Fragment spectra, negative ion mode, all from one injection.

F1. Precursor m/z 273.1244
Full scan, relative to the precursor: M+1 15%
(59.0134,24%) <C2H3O2->
(87.0084,11%) <C3H3O3->
(92.9952,28%)
(95.0498,10%) <C6H7O->
(123.0319,27%) <C6H5NO2-•>
(128.9955,10%)
(134.0605,25%) <C8H8NO->
(136.0397,36%) <C7H6NO2->
(136.0761,100%) <C8H10NO->
(137.0474,15%) <C7H7NO2-•>
(138.0553,52%) <C7H8NO2->
(142.9918,7%)
(152.0713,7%) <C8H10NO2->
(255.1129,13%) <C15H15N2O2- (H2O lost)>
Assignment: Ion formula probably C15H17N2O3-. Another ion of the same compound would help confirm this. Estimated probability 0.84. Eluted at 7.1 min. CE 35.

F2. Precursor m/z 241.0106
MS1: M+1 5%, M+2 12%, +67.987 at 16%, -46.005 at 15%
(44.9978,12%) <CHO2->
(57.0342,12%)
(62.9884,10%) <CFO2->
(68.9953,51%) <CF3->
(83.0498,12%)
(87.0083,18%)
(92.9952,30%) <C3F3->
(94.9936,17%)
(104.9951,12%) <C4F3->
(116.9951,100%) <C5F3->
(130.9920,11%)
(137.0012,75%) <C5HF4->
(150.9152,17%)
(157.0074,21%) <C5H2F5- (CH2F2O2 lost)>
Assignment: Ion formula C6H4F7O2-; adduct and structure open. Estimated probability 1.00. Eluted at 7.2 min. CE 35.

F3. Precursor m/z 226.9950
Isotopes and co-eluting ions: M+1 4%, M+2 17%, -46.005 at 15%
(44.9977,8%) <CHO2->
(57.0341,5%)
(66.9986,3%)
(68.9953,16%) <CF3->
(86.9933,4%)
(91.9116,3%)
(92.9952,100%) <C3F3->
(93.9086,9%)
(102.9883,4%)
(130.9832,5%)
(137.8983,3%)
(142.9918,35%) <C4F5- (CH2F2O2 lost)>
(155.0364,3%)
(162.9979,17%) <C4HF6- (CHFO2 lost)>
Assignment: Ion formula C5H2F7O2-; adduct and structure open. Estimated probability 0.99. Eluted at 7.2 min. CE 35.

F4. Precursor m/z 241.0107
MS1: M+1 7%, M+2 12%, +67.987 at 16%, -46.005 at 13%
(62.9884,12%) <CFO2->
(66.9985,7%) <C4F->
(67.0791,7%)
(68.9953,29%) <CF3->
(86.0663,6%)
(87.0084,13%)
(92.9953,13%) <C3F3->
(116.9951,100%) <C5F3->
(125.0917,6%)
(130.9918,12%)
(137.0014,63%) <C5HF4->
(150.9151,10%)
(157.0075,31%) <C5H2F5- (CH2F2O2 lost)>
Assignment: Ion formula C6H4F7O2-; adduct and structure open. Estimated probability 1.00. Eluted at 7.3 min. CE 35.

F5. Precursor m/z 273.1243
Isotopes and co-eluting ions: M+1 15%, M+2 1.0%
(59.0134,14%) <C2H3O2->
(67.0185,15%) <C4H3O->
(92.9952,24%)
(95.0496,16%) <C6H7O->
(120.0449,23%) <C7H6NO->
(122.0605,35%) <C7H8NO->
(134.0604,100%) <C8H8NO->
(136.0397,16%) <C7H6NO2->
(136.0760,43%) <C8H10NO->
(138.0553,27%) <C7H8NO2->
(152.0710,21%) <C8H10NO2->
(159.0554,18%) <C9H7N2O->
(230.1175,42%) <C14H16NO2- (HNCO lost)>
(255.1127,49%) <C15H15N2O2- (H2O lost)>
Assignment: Ion formula probably C15H17N2O3-. Estimated probability 0.51. Eluted at 7.3 min. CE 35.

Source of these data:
Sample origin: Homo sapiens
MS platform: Thermo Orbitrap Fusion Lumos Tribrid
This injection: method: reversed-phase negative; material: bone marrow serum; clinical group: leukemia, short-term responder to CD19 CAR T therapy; treatment: CD19 CAR T cell therapy; time: day 28 after CAR T infusion; outcome: Short term responders
Project: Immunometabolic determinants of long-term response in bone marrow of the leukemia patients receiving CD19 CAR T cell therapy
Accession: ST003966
